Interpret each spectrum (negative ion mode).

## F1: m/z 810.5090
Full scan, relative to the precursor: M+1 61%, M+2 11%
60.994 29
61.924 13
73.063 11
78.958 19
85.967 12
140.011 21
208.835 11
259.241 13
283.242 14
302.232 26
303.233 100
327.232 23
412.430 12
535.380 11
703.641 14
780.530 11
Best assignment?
Head-group and chain ions give phosphatidylethanolamine: PE 20:4_22:6, C47H74NO8P, [M-H]-. Elutes at 8.8 min.
Assigned peaks: 327.232 C15H36O5P- | 303.233 C20H31O2- | 140.011 C6H4O4-• | 60.994 CHO3-

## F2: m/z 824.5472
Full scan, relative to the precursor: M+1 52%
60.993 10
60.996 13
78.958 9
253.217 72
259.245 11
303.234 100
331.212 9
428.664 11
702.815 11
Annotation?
Ion C45H79NO10P-, likely [M+HCOO]- of C44H78NO8P; structure open. Likely class: Glycerophospholipids. Estimated probability 0.93. Elutes at 8.9 min.
Assigned peaks: 331.212 C17H31O6- | 303.234 C20H31O2- | 259.245 C19H31- | 253.217 C16H29O2- | 60.993 CHO3-

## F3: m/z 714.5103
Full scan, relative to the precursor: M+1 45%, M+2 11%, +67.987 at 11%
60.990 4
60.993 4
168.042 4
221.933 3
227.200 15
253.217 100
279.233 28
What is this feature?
Ion C39H73NO8P-, likely [M-H]- of C39H74NO8P; structure open. Likely class: Glycerophospholipids. Estimated probability 0.98. Elutes at 8.9 min.
Possible structures for C39H74NO8P [M-H]- (probability): CCCCCCC=CCCCCCCCC(=O)OCC(COP(=O)(O)OCCN(C)C)OC(=O)CCCCCCCC=CCCCCCC: 0.22 | other: 0.78
Assigned peaks: 279.233 C18H31O2- | 253.217 C16H29O2-

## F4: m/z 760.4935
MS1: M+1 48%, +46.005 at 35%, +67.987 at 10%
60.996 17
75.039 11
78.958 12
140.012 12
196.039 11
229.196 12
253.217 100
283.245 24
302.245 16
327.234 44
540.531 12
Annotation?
Lipid: PE 16:1_22:6 (C43H72NO8P, [M-H]-). Double-bond positions are not determined. Elutes at 8.9 min.
Assigned peaks: 540.531 C38H68O-• | 327.234 C22H31O2- | 253.217 C16H29O2- | 196.039 C5H11NO5P- | 140.012 C2H7NO4P-

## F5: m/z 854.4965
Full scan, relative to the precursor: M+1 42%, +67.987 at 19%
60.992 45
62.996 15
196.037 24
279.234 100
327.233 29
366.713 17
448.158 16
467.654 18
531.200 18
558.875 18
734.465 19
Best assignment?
[M-H+HCOONa]- of PE 40:8, C45H74NO8P. Another ion of the same compound would help confirm this. Estimated probability 0.93. Elutes at 9.0 min.
Assigned peaks: 531.200 C25H35NNaO8P-• | 279.234 C18H31O2- | 196.037 C3H12NNaO5P-

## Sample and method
Source: Mus musculus
Acquired on: Thermo Q Exactive HF-X Orbitrap
Study design: Mice carrying the p53 K316P mutation, which shifts p53 toward the cytoplasm, show higher liver lipid levels. Liver lipidomics compared four wild type and four K316P mutant mice to probe the mechanism.
Extract: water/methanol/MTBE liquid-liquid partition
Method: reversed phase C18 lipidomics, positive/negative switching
Genotype: wild type
Strain: C57BL/6J
Material: liver
Title: p53 K316P mutation results in increased liver triglyceride levels and increased rates of de novo lipogenesis.
Repository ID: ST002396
